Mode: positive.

{"title": "F1", "selected_ion_mz": 359.3144, "precursor_charge": "1+", "msms": [[55.0544, 0.11, "C4H7+"], [57.0336, 0.08, "C3H5O+"], [57.0700, 1.00, "C4H9+"], [67.0542, 0.24, "C5H7+"], [69.0698, 0.20, "C5H9+"], [71.0854, 0.90, "C5H11+"], [81.0697, 0.46, "C6H9+"], [83.0853, 0.31, "C6H11+"], [85.1009, 0.59, "C6H13+"], [95.0853, 0.76, "C7H11+"], [97.1009, 0.37, "C7H13+"], [109.1009, 0.42, "C8H13+"], [111.1165, 0.15, "C8H15+"], [123.1164, 0.19, "C9H15+"], [137.1321, 0.10, "C10H17+"], [267.2675, 0.17, "C18H35O+"], [341.3037, 0.71, "C21H41O3+"], [342.3071, 0.12]]}
Call: C21H43O4+; most likely C21H42O4 as [M+H]+. No structure assigned. Class: Glycerolipids. Estimated probability 0.99. Retention time: 518 s.

{"title": "F2", "selected_ion_mz": 615.4962, "precursor_charge": "1+", "msms": [[67.0542, 0.77, "C5H7+"], [69.0698, 0.37, "C5H9+"], [79.0541, 0.27, "C6H7+"], [81.0697, 1.00, "C6H9+"], [83.0853, 0.30, "C6H11+"], [93.0697, 0.43, "C7H9+"], [95.0853, 0.87, "C7H11+"], [105.0697, 0.24, "C8H9+"], [107.0853, 0.36, "C8H11+"], [109.1010, 0.54, "C8H13+"], [119.0853, 0.29, "C9H11+"], [121.1009, 0.44], [123.1166, 0.28, "C9H15+"], [133.1009, 0.26, "C10H13+"], [135.1165, 0.33, "C10H15+"], [319.2234, 0.30], [335.2575, 0.28, "C21H35O3+"], [597.4433, 0.50]]}
Call: C39H67O5+; most likely C39H66O5 as [M+H]+. No structure assigned. Class: Glycerolipids. Estimated probability 0.95. Retention time: 516 s.

{"title": "F3", "selected_ion_mz": 626.4960, "precursor_charge": "1+", "msms": [[67.0542, 0.62, "C5H7+"], [69.0698, 0.32, "C5H9+"], [71.0854, 0.27, "C5H11+"], [81.0697, 1.00, "C6H9+"], [83.0853, 0.30, "C6H11+"], [93.0696, 0.34, "C7H9+"], [95.0853, 0.92, "C7H11+"], [97.1009, 0.28, "C7H13+"], [107.0852, 0.30, "C8H11+"], [109.1010, 0.53, "C8H13+"], [121.1008, 0.31], [123.1165, 0.28, "C9H15+"], [149.0229, 0.35, "C8H5O3+"], [257.2103, 0.45, "C15H29O3+"], [277.2156, 0.62, "C18H29O2+"], [279.2312, 0.75, "C18H31O2+"], [295.2258, 0.29, "C18H31O3+"], [349.1979, 0.34]]}
Call: C36H68NO7+; most likely C36H64O7 as [M+NH4]+. No structure assigned. Class: Fatty Acyls. Estimated probability 0.92. Retention time: 491 s.

{"title": "F4", "selected_ion_mz": 315.2308, "precursor_charge": "1+", "msms": [[57.0700, 0.08, "C4H9+"], [69.0698, 0.35, "C5H9+"], [81.0697, 0.07, "C6H9+"], [83.0853, 0.10, "C6H11+"], [93.0697, 0.09, "C7H9+"], [95.0853, 0.09, "C7H11+"], [107.0853, 0.10, "C8H11+"], [109.1009, 0.04, "C8H13+"], [119.0852, 0.04, "C9H11+"], [121.1009, 0.07], [133.1008, 0.04, "C10H13+"], [135.1165, 0.04, "C10H15+"], [145.1009, 0.04, "C11H13+"], [147.1165, 0.06, "C11H15+"], [149.1321, 0.15, "C11H17+"], [163.1477, 0.05, "C12H19+"], [199.1476, 0.04, "C15H19+"], [315.2310, 1.00, "precursor"]]}
Call: Composition C21H31O2+; not identified further. Estimated probability 1.00. Retention time: 510 s.

{"title": "F5", "selected_ion_mz": 486.3562, "precursor_charge": "1+", "msms": [[57.0700, 0.06, "C4H9+"], [69.0698, 0.20, "C5H9+"], [81.0697, 0.05, "C6H9+"], [83.0853, 0.09, "C6H11+"], [93.0697, 0.04, "C7H9+"], [95.0853, 0.08, "C7H11+"], [107.0853, 0.05, "C8H11+"], [109.0645, 0.12, "C7H9O+"], [121.1008, 0.04], [125.1322, 0.07, "C9H17+"], [147.1164, 0.05, "C11H15+"], [149.1321, 0.22, "C11H17+"], [191.1061, 0.12, "C12H15O2+"], [219.2101, 0.07, "C16H27+"], [245.1529, 0.06, "C16H21O2+"], [315.2308, 1.00, "C21H31O2+"], [316.2341, 0.13], [333.2412, 0.06, "C21H33O3+"]]}
Call: Ion formula probably C30H48NO4+. This ion alone may not settle the call. Estimated probability 0.83. Retention time: 510 s.

{"title": "F6", "selected_ion_mz": 353.2671, "precursor_charge": "1+", "msms": [[57.0700, 0.23, "C4H9+"], [67.0542, 0.58, "C5H7+"], [69.0698, 0.28, "C5H9+"], [81.0697, 0.98, "C6H9+"], [83.0853, 0.24, "C6H11+"], [93.0696, 0.47, "C7H9+"], [95.0853, 0.96, "C7H11+"], [107.0852, 0.46, "C8H11+"], [109.1009, 0.51, "C8H13+"], [121.1008, 0.50], [123.1165, 0.30, "C9H15+"], [135.1165, 0.44, "C10H15+"], [149.1321, 0.37, "C11H17+"], [163.1477, 0.32, "C12H19+"], [173.1320, 0.26, "C13H17+"], [178.0857, 0.39], [243.2101, 0.32, "C18H27+"], [261.2206, 1.00, "C18H29O+"]]}
Call: Lipid MG 18:3 (C21H36O4, [M+H]+); chains and positions are not fixed. Estimated probability 0.93. Retention time: 518 s.

{"title": "F7", "selected_ion_mz": 337.2726, "precursor_charge": "1+", "msms": [[55.0544, 0.21, "C4H7+"], [57.0337, 0.16, "C3H5O+"], [57.0701, 0.09, "C4H9+"], [67.0542, 0.45, "C5H7+"], [69.0698, 0.40, "C5H9+"], [79.0541, 0.10, "C6H7+"], [81.0697, 0.61, "C6H9+"], [83.0853, 0.33, "C6H11+"], [93.0697, 0.15, "C7H9+"], [95.0853, 0.57, "C7H11+"], [97.1010, 0.22, "C7H13+"], [107.0853, 0.11, "C8H11+"], [109.1010, 0.27, "C8H13+"], [119.0853, 0.09, "C9H11+"], [121.1009, 0.13], [123.1165, 0.13, "C9H15+"], [133.1009, 0.11, "C10H13+"], [337.2726, 1.00, "precursor"]]}
Call: Composition C21H37O3+; not identified further. Estimated probability 1.00. Retention time: 517 s.

{"title": "F8", "selected_ion_mz": 161.0956, "precursor_charge": "1+", "msms": [[67.0541, 0.01, "C5H7+"], [79.0540, 0.01, "C6H7+"], [81.0697, 0.01, "C6H9+"], [91.0540, 0.04, "C7H7+"], [93.0696, 0.02, "C7H9+"], [105.0696, 0.12, "C8H9+"], [106.0729, 0.01], [117.0695, 0.01, "C9H9+"], [119.0852, 0.06, "C9H11+"], [120.0804, 0.01], [121.0645, 0.03, "C8H9O+"], [128.0615, 0.01], [133.0645, 0.02, "C9H9O+"], [133.1008, 0.15, "C10H13+"], [134.1044, 0.01], [143.0851, 0.02, "C11H11+"], [146.0722, 0.06, "C10H10O+•"], [161.0956, 1.00, "precursor"]]}
Call: Composition C11H13O+; not identified further. Estimated probability 1.00. Retention time: 495 s.

{"title": "F9", "selected_ion_mz": 531.4033, "precursor_charge": "1+", "msms": [[67.0542, 0.58, "C5H7+"], [69.0698, 0.20, "C5H9+"], [79.0540, 0.19, "C6H7+"], [81.0697, 0.83, "C6H9+"], [83.0853, 0.22, "C6H11+"], [91.0540, 0.13, "C7H7+"], [93.0696, 0.42, "C7H9+"], [95.0853, 0.49, "C7H11+"], [107.0852, 0.28, "C8H11+"], [109.1009, 0.21, "C8H13+"], [119.0852, 0.10, "C9H11+"], [121.1008, 0.22], [123.1165, 0.15, "C9H15+"], [133.1008, 0.19, "C10H13+"], [135.1165, 0.15, "C10H15+"], [149.1321, 0.28, "C11H17+"], [159.1163, 0.13, "C12H15+"], [531.4047, 1.00, "precursor"]]}
Call: Composition C33H55O5+; not identified further. Estimated probability 0.99. Retention time: 516 s.

{"title": "F10", "selected_ion_mz": 181.1582, "precursor_charge": "1+", "msms": [[55.0544, 0.27, "C4H7+"], [67.0542, 0.17, "C5H7+"], [69.0698, 0.19, "C5H9+"], [79.0540, 0.09, "C6H7+"], [81.0697, 0.49, "C6H9+"], [83.0853, 0.45, "C6H11+"], [85.0645, 0.12, "C5H9O+"], [93.0696, 0.24, "C7H9+"], [95.0853, 0.33, "C7H11+"], [97.0646, 0.27, "C6H9O+"], [97.1009, 0.31, "C7H13+"], [107.0852, 0.35, "C8H11+"], [111.0801, 0.21, "C7H11O+"], [116.9715, 0.27], [121.1008, 0.45], [139.9875, 0.23], [163.1476, 1.00, "C12H19+"], [181.1581, 0.76, "precursor"]]}
Call: Composition C12H21O+; not identified further. Estimated probability 1.00. Retention time: 500 s.

{"title": "F11", "selected_ion_mz": 491.3702, "precursor_charge": "1+", "msms": [[67.0542, 0.24, "C5H7+"], [69.0698, 0.04, "C5H9+"], [79.0541, 0.03, "C6H7+"], [81.0697, 0.15, "C6H9+"], [83.0853, 0.04, "C6H11+"], [91.0540, 0.03, "C7H7+"], [93.0697, 0.05, "C7H9+"], [95.0853, 0.15, "C7H11+"], [107.0853, 0.04, "C8H11+"], [109.1010, 0.27, "C8H13+"], [119.0853, 0.04, "C9H11+"], [121.1009, 0.04], [123.1165, 0.03, "C9H15+"], [135.1165, 0.03, "C10H15+"], [173.1169, 0.06, "C9H17O3+"], [319.2232, 0.07], [473.3613, 0.04, "C30H49O4+"], [491.3702, 1.00, "precursor"]]}
Call: Composition C30H51O5+; not identified further. Estimated probability 0.98. Retention time: 517 s.

{"title": "F12", "selected_ion_mz": 451.3766, "precursor_charge": "1+", "msms": [[57.0700, 0.13, "C4H9+"], [67.0542, 0.66, "C5H7+"], [69.0698, 0.13, "C5H9+"], [71.0854, 0.21, "C5H11+"], [81.0697, 1.00, "C6H9+"], [85.1009, 0.12, "C6H13+"], [93.0697, 0.09, "C7H9+"], [95.0853, 0.94, "C7H11+"], [107.0853, 0.09, "C8H11+"], [109.1009, 0.32, "C8H13+"], [121.1009, 0.10], [123.1165, 0.23, "C9H15+"], [135.1165, 0.10, "C10H15+"], [137.1322, 0.19, "C10H17+"], [155.1426, 0.11, "C10H19O+"], [173.1320, 0.11, "C13H17+"], [279.2310, 0.31, "C18H31O2+"], [451.3780, 0.18, "precursor"]]}
Call: Composition C28H51O4+; not identified further. Estimated probability 0.99. Retention time: 518 s.

{"title": "F13", "selected_ion_mz": 591.4591, "precursor_charge": "1+", "msms": [[67.0542, 0.70, "C5H7+"], [69.0698, 0.37, "C5H9+"], [71.0854, 0.39], [81.0697, 1.00, "C6H9+"], [83.0853, 0.45, "C6H11+"], [93.0697, 0.52, "C7H9+"], [95.0853, 0.99, "C7H11+"], [97.1010, 0.55, "C7H13+"], [107.0853, 0.49, "C8H11+"], [109.1009, 0.63, "C8H13+"], [119.0852, 0.36, "C9H11+"], [121.1009, 0.50], [125.0958, 0.47], [135.1165, 0.41, "C10H15+"], [147.1165, 0.34, "C11H15+"], [277.2155, 0.43, "C18H29O2+"], [555.4388, 0.34, "C36H59O4+"], [573.4493, 0.45, "C36H61O5+"]]}
Call: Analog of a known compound (CC(=O)OC(C)(C)C1CCC(C)(C2CCC3(C)C2CCC2C4(C)CCC(O)C(C)(C)C4CCC23C)O1); mass difference +88.0524, +C4H8O2. Likely C36H62O6, observed as [M+H]+. The formula is firmer than the structure. Retention time: 515 s.

{"title": "F14", "selected_ion_mz": 568.5392, "precursor_charge": "1+", "msms": [[72.0806, 0.03], [81.0697, 0.03], [95.0853, 0.03], [109.1009, 0.02], [113.0957, 0.05, "C7H13O+"], [123.1165, 0.02], [170.1534, 1.00, "C10H20NO+"], [171.1569, 0.05], [184.1691, 0.25, "C11H22NO+"], [312.0856, 0.05], [337.2731, 0.02], [368.3508, 0.05, "C23H46NO2+"], [382.3667, 0.05, "C24H48NO2+"], [550.3155, 0.02], [550.5289, 0.02], [551.5145, 0.03], [568.5388, 0.89, "precursor"]]}
Call: Ion formula probably C34H70N3O3+. This ion alone may not settle the call. Estimated probability 0.64. Retention time: 508 s.

{"title": "F15", "selected_ion_mz": 589.4443, "precursor_charge": "1+", "msms": [[67.0531, 0.22, "C5H7+"], [81.0685, 0.32], [93.0684, 0.12], [95.0840, 0.29], [97.0996, 0.13], [107.0839, 0.21], [109.0995, 0.24], [121.1009, 0.12], [123.1165, 0.12, "C9H15+"], [125.0958, 0.22, "C8H13O+"], [133.1009, 0.15, "C10H13+"], [147.1165, 0.15, "C11H15+"], [149.0958, 0.18, "C10H13O+"], [189.1117, 0.18, "C9H17O4+"], [221.1530, 0.14, "C14H21O2+"], [275.1997, 1.00, "C18H27O2+"], [293.2102, 0.43, "C18H29O3+"], [589.4423, 0.14, "precursor"]]}
Call: Composition C36H61O6+; not identified further. Estimated probability 0.99. Retention time: 504 s.

{"title": "F16", "selected_ion_mz": 163.1477, "precursor_charge": "1+", "msms": [[55.0544, 0.02, "C4H7+"], [67.0542, 0.08, "C5H7+"], [69.0698, 0.06, "C5H9+"], [79.0540, 0.13, "C6H7+"], [81.0697, 0.28, "C6H9+"], [83.0853, 0.06, "C6H11+"], [91.0539, 0.02, "C7H7+"], [93.0696, 0.26, "C7H9+"], [95.0853, 0.26, "C7H11+"], [105.0696, 0.02, "C8H9+"], [107.0853, 0.43, "C8H11+"], [108.0885, 0.02], [117.0695, 0.03], [121.1009, 0.47], [122.1042, 0.03], [123.0436, 0.02], [135.1164, 0.08, "C10H15+"], [163.1476, 1.00, "precursor"]]}
Call: Composition C12H19+; not identified further. Estimated probability 1.00. Retention time: 499 s.

{"title": "F17", "selected_ion_mz": 872.6277, "precursor_charge": "1+", "msms": [[69.0698, 0.03], [81.0697, 0.03], [83.0853, 0.02], [87.0439, 0.03], [89.0595, 0.27, "C4H9O2+"], [95.0853, 0.03], [97.1010, 0.02], [109.1009, 0.02], [130.0860, 0.02], [133.0856, 0.16, "C6H13O3+"], [177.1118, 0.05, "C8H17O4+"], [184.0729, 0.09], [309.2778, 1.00, "C20H37O2+"], [310.2812, 0.11], [353.3038, 0.04]]}
Call: C44H90NO15+; most likely C44H86O15 as [M+NH4]+. No structure assigned. Estimated probability 0.92. Retention time: 502 s.
Candidates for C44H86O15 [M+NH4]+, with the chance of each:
  CCCCCCCCC=CCCCCCCCC(=O)OCCOCCOCCOCCOCCOCCOCCOCCOCCOCCOCCOCCOCCO (in silico), p=20%
  none of these, p=80%

{"title": "F18", "selected_ion_mz": 247.2413, "precursor_charge": "1+", "msms": [[67.0542, 0.16, "C5H7+"], [69.0698, 0.10, "C5H9+"], [79.0540, 0.08, "C6H7+"], [81.0697, 0.26, "C6H9+"], [83.0853, 0.09, "C6H11+"], [93.0696, 0.21, "C7H9+"], [95.0853, 0.30, "C7H11+"], [107.0852, 0.23, "C8H11+"], [109.1009, 0.19, "C8H13+"], [121.1008, 0.46], [123.1165, 0.09, "C9H15+"], [124.0866, 0.06], [135.1164, 0.42, "C10H15+"], [149.1320, 0.30, "C11H17+"], [163.1476, 0.19, "C12H19+"], [177.1633, 0.13, "C13H21+"], [191.1790, 0.09, "C14H23+"], [247.2413, 1.00, "precursor"]]}
Call: Composition C18H31+; not identified further. May be an in-source fragment. Estimated probability 1.00. Retention time: 514 s.

{"title": "F19", "selected_ion_mz": 255.1947, "precursor_charge": "1+", "msms": [[55.0544, 0.26, "C4H7+"], [57.0336, 0.24, "C3H5O+"], [57.0700, 0.09, "C4H9+"], [67.0542, 0.14, "C5H7+"], [69.0698, 0.29, "C5H9+"], [79.0540, 0.08, "C6H7+"], [81.0697, 0.36, "C6H9+"], [83.0853, 0.49, "C6H11+"], [93.0696, 0.15, "C7H9+"], [95.0852, 0.28, "C7H11+"], [97.0645, 0.12, "C6H9O+"], [97.1009, 0.30, "C7H13+"], [107.0852, 0.21, "C8H11+"], [111.0801, 0.10, "C7H11O+"], [121.1008, 0.29], [163.1476, 0.24, "C12H19+"], [181.1581, 0.10, "C12H21O+"], [255.1945, 1.00, "precursor"]]}
Call: Composition C15H27O3+; not identified further. Estimated probability 1.00. Retention time: 501 s.

{"title": "F20", "selected_ion_mz": 334.3094, "precursor_charge": "1+", "msms": [[67.0542, 0.54, "C5H7+"], [69.0698, 0.22, "C5H9+"], [81.0697, 0.92, "C6H9+"], [83.0853, 0.18, "C6H11+"], [93.0697, 0.28, "C7H9+"], [95.0853, 1.00, "C7H11+"], [107.0852, 0.25, "C8H11+"], [109.1009, 0.66, "C8H13+"], [119.0853, 0.14, "C9H11+"], [121.1009, 0.31], [123.1165, 0.40, "C9H15+"], [133.1009, 0.16, "C10H13+"], [135.1165, 0.32, "C10H15+"], [137.1323, 0.23, "C10H17+"], [147.1165, 0.14, "C11H15+"], [149.1322, 0.24, "C11H17+"], [317.2827, 0.50, "C22H37O+"], [334.3108, 0.31, "precursor"]]}
Call: Composition C22H40NO+; not identified further. Class: Fatty Acyls. Estimated probability 1.00. Retention time: 506 s.

{"title": "F21", "selected_ion_mz": 568.4549, "precursor_charge": "1+", "msms": [[57.0700, 0.03], [62.0601, 0.05, "C2H8NO+"], [67.0542, 0.03], [81.0697, 0.16, "C6H9+"], [84.0806, 0.06, "C5H10N+"], [95.0853, 0.04, "C7H11+"], [102.0911, 0.33, "C5H12NO+"], [123.1165, 0.42, "C9H15+"], [128.1066, 0.02], [168.1378, 0.05, "C10H18NO+"], [169.1413, 0.02], [311.2934, 0.49, "C20H39O2+"], [312.2967, 0.05], [328.3202, 0.02], [368.3510, 1.00, "C23H46NO2+"], [369.3542, 0.12], [394.3668, 0.04, "C25H48NO2+"], [568.4553, 0.49, "precursor"]]}
Call: C33H62NO6+; most likely C33H61NO6 as [M+H]+. No structure assigned. Estimated probability 0.97. Retention time: 499 s.
Candidates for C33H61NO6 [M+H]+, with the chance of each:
  CCCCCCCCCCCCCCCCCC(=O)OCCN1C(C)(C)CC(OC(=O)CCC(=O)O)CC1(C)C (in silico), p=22%
  none of these, p=78%

{"title": "F22", "selected_ion_mz": 467.3329, "precursor_charge": "1+", "msms": [[109.1008, 0.01], [133.1008, 0.01, "C10H13+"], [267.1559, 0.02, "C13H24NaO4+"], [295.1870, 0.20, "C15H28NaO4+"], [296.1904, 0.02], [467.3326, 1.00, "precursor"]]}
Call: C25H48NaO6+; most likely C25H48O6 as [M+Na]+. No structure assigned. Estimated probability 0.99. Retention time: 507 s.

{"title": "F23", "selected_ion_mz": 324.2887, "precursor_charge": "1+", "msms": [[62.0601, 1.00, "C2H8NO+"], [67.0542, 0.08, "C5H7+"], [69.0698, 0.06, "C5H9+"], [71.0854, 0.03], [81.0697, 0.11, "C6H9+"], [83.0853, 0.05, "C6H11+"], [93.0697, 0.04, "C7H9+"], [95.0853, 0.11, "C7H11+"], [97.1010, 0.04, "C7H13+"], [107.0852, 0.03], [109.1009, 0.06, "C8H13+"], [121.1008, 0.03], [123.1165, 0.03], [135.1164, 0.03], [282.2780, 0.03], [306.2783, 0.04, "C20H36NO+"], [307.2606, 0.04], [324.2886, 0.16, "precursor"]]}
Call: Lipid NAE 18:2 (C20H37NO2, [M+H]+); chains and positions are not fixed. Estimated probability 0.97. Retention time: 495 s.

{"title": "F24", "selected_ion_mz": 396.3462, "precursor_charge": "1+", "msms": [[69.0698, 0.10, "C5H9+"], [81.0697, 0.05, "C6H9+"], [83.0853, 0.03], [86.0962, 1.00, "C5H12N+"], [87.0995, 0.03], [95.0853, 0.04], [109.1009, 0.04], [121.1009, 0.03], [132.1016, 0.79, "C6H14NO2+"], [135.1165, 0.03], [145.1007, 0.03], [147.1164, 0.05, "C11H15+"], [159.1164, 0.03], [161.1319, 0.04, "C12H17+"], [215.1789, 0.05, "C16H23+"], [253.1944, 0.16], [283.2412, 0.04, "C21H31+"], [379.2982, 0.04]]}
Call: C24H46NO3+; most likely C24H45NO3 as [M+H]+. No structure assigned. Class: Carboxylic acids and derivatives. Estimated probability 0.93. Retention time: 512 s.

{"title": "F25", "selected_ion_mz": 573.4490, "precursor_charge": "1+", "msms": [[67.0542, 0.64, "C5H7+"], [69.0698, 0.29, "C5H9+"], [81.0697, 0.94, "C6H9+"], [83.0853, 0.31, "C6H11+"], [93.0697, 0.44, "C7H9+"], [95.0853, 1.00, "C7H11+"], [97.1010, 0.39, "C7H13+"], [107.0853, 0.44, "C8H11+"], [109.1009, 0.52, "C8H13+"], [119.0852, 0.30, "C9H11+"], [121.1009, 0.47], [123.1165, 0.34, "C9H15+"], [133.1009, 0.28, "C10H13+"], [135.1165, 0.37, "C10H15+"], [147.1164, 0.38, "C11H15+"], [277.2154, 0.73, "C18H29O2+"], [555.4388, 0.33], [573.4475, 0.47, "precursor"]]}
Call: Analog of 4,5,9,9,13,20,20-heptamethyl-24-oxahexacyclo[17.3.2.0<1,18>.0<4,17>.0<5,14>.0< 8,13>]tetracos-10-yl acetate (CC(=O)OC1CCC2(C)C(CCC3(C)C2CCC2C4C5OCC4(CCC5(C)C)CCC23C)C1(C)C); mass difference +88.0524, +C4H8O2. So [M+H]+ of C36H60O5. Treat the relationship as a lead only. Retention time: 493 s.

{"title": "F26", "selected_ion_mz": 538.5300, "precursor_charge": "1+", "msms": [[57.0700, 0.02], [72.0807, 0.03], [95.0853, 0.02], [112.1118, 0.02], [127.1114, 0.04, "C8H15O+"], [170.1535, 0.21, "C10H20NO+"], [184.1691, 0.88, "C11H22NO+"], [185.1725, 0.05], [255.2424, 0.02], [338.3408, 0.07, "C22H44NO+"], [394.3765, 0.03], [510.4978, 0.02], [520.5235, 0.02], [521.5021, 0.03], [538.5297, 1.00, "precursor"]]}
Call: C33H68N3O2+; most likely C33H67N3O2 as [M+H]+. No structure assigned. Class: Fatty Acyls. Estimated probability 0.95. Retention time: 518 s.
Candidates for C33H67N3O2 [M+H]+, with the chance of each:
  CCCCCCCCCCCCCCCCCC(=O)NCCCCNCCCNC(=O)CCCCCCC (in silico), p=18%
  none of these, p=82%

{"title": "F27", "selected_ion_mz": 331.2625, "precursor_charge": "1+", "msms": [[69.0698, 0.17, "C5H9+"], [81.0697, 0.16, "C6H9+"], [95.0853, 0.21, "C7H11+"], [107.0853, 0.15, "C8H11+"], [109.1009, 0.21, "C8H13+"], [121.1008, 0.13], [123.1165, 0.12, "C9H15+"], [135.1165, 0.11, "C10H15+"], [147.1164, 0.12, "C11H15+"], [149.1321, 0.10, "C11H17+"], [152.0337, 0.12], [161.1320, 0.14, "C12H17+"], [163.1476, 0.35, "C12H19+"], [188.0549, 0.27], [191.1789, 0.22, "C14H23+"], [217.1944, 0.17, "C16H25+"], [304.1898, 0.17], [331.2620, 1.00, "precursor"]]}
Call: Composition C22H35O2+; not identified further. Estimated probability 0.99. Retention time: 502 s.

{"title": "F28", "selected_ion_mz": 543.3798, "precursor_charge": "1+", "msms": [[72.0443, 0.16, "C3H6NO+"], [81.0697, 0.20, "C6H9+"], [95.0853, 0.19, "C7H11+"], [97.1009, 0.22, "C7H13+"], [102.0370, 0.20, "C4H8NS+"], [125.0958, 0.20, "C8H13O+"], [131.0634, 0.17, "C5H11N2S+"], [132.0475, 0.23, "C5H10NOS+"], [149.0739, 1.00, "C5H13N2OS+"], [189.1117, 0.22, "C9H17O4+"], [227.1272, 0.34, "C12H19O4+"], [245.1376, 0.30, "C12H21O5+"], [261.1262, 0.17], [294.2783, 0.22, "C19H36NO+"], [336.2886, 0.58, "C21H38NO2+"], [337.2697, 0.25, "C16H37N2O5+"], [413.3182, 0.87, "C23H45N2O2S+"], [525.3708, 0.43, "C29H53N2O4S+"]]}
Call: C29H55N2O5S+; most likely C29H54N2O5S as [M+H]+. No structure assigned. Estimated probability 0.91. Retention time: 495 s.
Candidates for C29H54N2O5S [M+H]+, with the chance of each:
  CCCCCCCCC=CCCCCCCCC(=O)SCCNC(=O)CCNC(=O)C(O)C(C)(C)CO (in silico), p=11%
  none of these, p=89%

{"title": "F29", "selected_ion_mz": 354.2996, "precursor_charge": "1+", "msms": [[60.0445, 0.26, "C2H6NO+"], [62.0601, 0.72, "C2H8NO+"], [67.0542, 0.10, "C5H7+"], [69.0698, 0.15, "C5H9+"], [81.0697, 0.20, "C6H9+"], [83.0853, 0.15, "C6H11+"], [95.0853, 0.20, "C7H11+"], [97.1010, 0.13, "C7H13+"], [109.1009, 0.13, "C8H13+"], [121.1009, 0.10], [123.1165, 0.08, "C9H15+"], [142.1587, 0.08, "C9H20N+"], [149.1322, 0.08, "C11H17+"], [178.0858, 0.29], [245.2257, 0.10, "C18H29+"], [263.2363, 0.11, "C18H31O+"], [312.2888, 0.23, "C19H38NO2+"], [354.2988, 1.00, "precursor"]]}
Call: Composition C21H40NO3+; not identified further. Estimated probability 0.99. Retention time: 506 s.

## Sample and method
Organism or sample type: Alternaria
Instrument: Q Exactive
Method: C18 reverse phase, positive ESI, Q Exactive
Extract: ethyl acetate
Time: 3 weeks
Material: fungal culture extract
Study: Chemical and Genetic Fungal Diversity
Keywords: LCMS, ALTERNARIA
Repository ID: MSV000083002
